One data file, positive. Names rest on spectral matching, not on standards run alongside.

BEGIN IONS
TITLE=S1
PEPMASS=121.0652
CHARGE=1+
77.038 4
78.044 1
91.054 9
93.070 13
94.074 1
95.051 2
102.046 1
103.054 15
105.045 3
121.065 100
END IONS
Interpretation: The ion is C8H9O+. (p = 1.00). RT 0.5 min.
Peaks: 121.065 = precursor; 103.054 = C8H7+ (H2O lost); 93.070 = C7H9+ (CO lost); 91.054 = C7H7+ (CH2O lost); 77.038 = C6H5+ (C2H4O lost)

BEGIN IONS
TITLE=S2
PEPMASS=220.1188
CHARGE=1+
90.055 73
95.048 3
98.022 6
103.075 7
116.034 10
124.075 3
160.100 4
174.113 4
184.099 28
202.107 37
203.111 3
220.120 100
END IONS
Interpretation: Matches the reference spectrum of pantothenic acid. Formula C9H17NO5, ion [M+H]+, structure CC(C)(CO)C(O)C(=O)NCCC(=O)O. RT 2.4 min.
Peaks: 220.120 = precursor; 202.107 = C9H16NO4+ (H2O lost); 174.113 = C8H16NO3+ (CH2O2 lost); 116.034 = C4H6NO3+ (*C(=O)NCCC(=O)O); 103.075 = C5H11O2+ (*C(O)C(C)(C)CO); 90.055 = C3H8NO2+

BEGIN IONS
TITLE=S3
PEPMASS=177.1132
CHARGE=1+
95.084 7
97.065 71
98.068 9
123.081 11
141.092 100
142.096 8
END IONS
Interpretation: Likely formula C8H16O4 ([M+H]+, ion C8H17O4+). (p = 0.95). RT 2.5 min.
Peaks: 141.092 = C8H13O2+ (2 H2O lost); 123.081 = C8H11O+ (3 H2O lost); 97.065 = C6H9O+ (C2H8O3 lost)
Chance of each structure for C8H16O4 [M+H]+: CC(O)C1(O)CCC(O)OC1C (in silico), p=0.18; 2,3-Dihydropyrenophorolic acid, CC(O)CCC(O)CCC(=O)O, p=0.04; not listed, p=0.78

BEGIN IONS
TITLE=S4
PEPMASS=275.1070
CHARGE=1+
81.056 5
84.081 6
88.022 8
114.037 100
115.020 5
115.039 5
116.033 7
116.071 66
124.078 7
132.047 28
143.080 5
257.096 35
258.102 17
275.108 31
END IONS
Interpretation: Likely formula C11H18N2O4S ([M+H]+, ion C11H19N2O4S+). (p = 0.93). RT 2.6 min.
Peaks: 275.108 = precursor; 257.096 = C11H17N2O3S+ (H2O lost); 116.071 = C5H10NO2+; 114.037 = C5H8NS+; 88.022 = C3H6NS+; 84.081 = C5H10N+

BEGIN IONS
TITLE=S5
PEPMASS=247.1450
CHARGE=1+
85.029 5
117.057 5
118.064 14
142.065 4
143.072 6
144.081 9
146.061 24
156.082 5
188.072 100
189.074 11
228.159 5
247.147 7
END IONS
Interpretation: The ion is C14H19N2O2+. (p = 1.00). RT 2.7 min.
Peaks: 247.147 = precursor; 188.072 = C11H10NO2+ (C3H9N lost); 146.061 = C9H8NO+; 144.081 = C10H10N+; 142.065 = C10H8N+; 85.029 = C4H5O2+

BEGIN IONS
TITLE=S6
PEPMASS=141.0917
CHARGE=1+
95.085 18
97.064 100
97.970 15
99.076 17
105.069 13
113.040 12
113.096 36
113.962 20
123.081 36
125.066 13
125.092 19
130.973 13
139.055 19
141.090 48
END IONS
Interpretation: The ion is C8H13O2+. (p = 0.98). RT 2.7 min.
Peaks: 141.090 = precursor; 123.081 = C8H11O+ (H2O lost); 113.096 = C7H13O+ (CO lost); 97.064 = C6H9O+ (C2H4O lost); 95.085 = C7H11+ (CH2O2 lost)
Chance of each structure for C8H12O2 [M+H]+: Dimedone, CC1(C)CC(=O)CC(=O)C1, p=0.34; 2-(2-methyl-3,4-dihydropyran-2-yl)acetaldehyde, CC1(CC=O)CCC=CO1, p=0.04; not listed, p=0.62

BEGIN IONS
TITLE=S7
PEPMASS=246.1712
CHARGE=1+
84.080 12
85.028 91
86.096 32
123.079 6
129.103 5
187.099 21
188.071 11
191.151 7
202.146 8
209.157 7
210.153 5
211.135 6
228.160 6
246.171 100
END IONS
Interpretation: The ion is C12H24NO4+. (p = 0.99). RT 2.7 min.
Peaks: 246.171 = precursor; 228.160 = C12H22NO3+ (H2O lost); 85.028 = C4H5O2+

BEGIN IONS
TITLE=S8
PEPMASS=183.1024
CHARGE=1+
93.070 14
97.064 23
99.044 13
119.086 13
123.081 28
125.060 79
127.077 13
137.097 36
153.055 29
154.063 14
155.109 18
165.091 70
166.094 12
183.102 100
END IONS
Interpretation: The ion is C10H15O3+. (p = 1.00). RT 2.7 min.
Peaks: 183.102 = precursor; 165.091 = C10H13O2+ (H2O lost); 154.063 = C8H10O3+•; 153.055 = C8H9O3+ (C2H6 lost); 137.097 = C9H13O+ (CH2O2 lost); 125.060 = C7H9O2+ (C3H6O lost); 123.081 = C8H11O+ (C2H4O2 lost); 119.086 = C9H11+ (CH2O2 + H2O lost); 99.044 = C5H7O2+ (C5H8O lost); 97.064 = C6H9O+ (C4H6O2 lost); 93.070 = C7H9+ (C3H6O3 lost)

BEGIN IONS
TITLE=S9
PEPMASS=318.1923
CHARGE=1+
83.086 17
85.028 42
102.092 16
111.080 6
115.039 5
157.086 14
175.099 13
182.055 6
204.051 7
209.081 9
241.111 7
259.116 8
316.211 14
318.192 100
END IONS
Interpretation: Likely formula C15H27NO6 ([M+H]+, ion C15H28NO6+). (p = 0.91). RT 2.7 min.
Peaks: 318.192 = precursor; 204.051 = C7H10NO6+; 157.086 = C8H13O3+; 115.039 = C5H7O3+; 111.080 = C7H11O+; 102.092 = C5H12NO+; 85.028 = C4H5O2+; 83.086 = C6H11+

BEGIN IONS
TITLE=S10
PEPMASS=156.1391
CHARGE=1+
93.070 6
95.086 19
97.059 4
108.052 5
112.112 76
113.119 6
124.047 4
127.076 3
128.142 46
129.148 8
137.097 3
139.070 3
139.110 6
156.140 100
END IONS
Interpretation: The ion is C9H18NO+. May be an in-source fragment. (p = 0.92). RT 2.7 min.
Peaks: 156.140 = precursor; 112.112 = C7H14N+ (C2H4O lost); 95.086 = C7H11+ (C2H7NO lost); 93.070 = C7H9+ (C2H9NO lost)

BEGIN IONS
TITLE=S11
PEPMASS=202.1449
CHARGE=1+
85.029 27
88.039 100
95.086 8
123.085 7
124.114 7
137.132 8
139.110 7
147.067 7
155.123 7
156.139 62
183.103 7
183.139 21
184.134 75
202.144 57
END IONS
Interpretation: The ion is C10H20NO3+. (p = 0.97). RT 2.8 min.
Peaks: 202.144 = precursor; 184.134 = C10H18NO2+ (H2O lost); 156.139 = C9H18NO+ (CH2O2 lost); 95.086 = C7H11+; 88.039 = C3H6NO2+; 85.029 = C4H5O2+

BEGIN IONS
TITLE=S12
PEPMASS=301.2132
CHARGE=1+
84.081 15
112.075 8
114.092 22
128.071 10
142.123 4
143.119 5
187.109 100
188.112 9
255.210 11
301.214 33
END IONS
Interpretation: The ion is C15H29N2O4+. (p = 0.98). RT 2.8 min.
Peaks: 301.214 = precursor; 187.109 = C8H15N2O3+; 143.119 = C7H15N2O+; 142.123 = C8H16NO+; 128.071 = C6H10NO2+; 114.092 = C6H12NO+; 112.075 = C6H10NO+; 84.081 = C5H10N+

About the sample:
Organism: Homo sapiens
Mass spectrometer: maXis
Material: stool
Clinical group: rotavirus vaccine responder
Cesarean delivery: Yes
Treatment: antibiotic use: <6 months
Extract: 90% ethanol
Dataset: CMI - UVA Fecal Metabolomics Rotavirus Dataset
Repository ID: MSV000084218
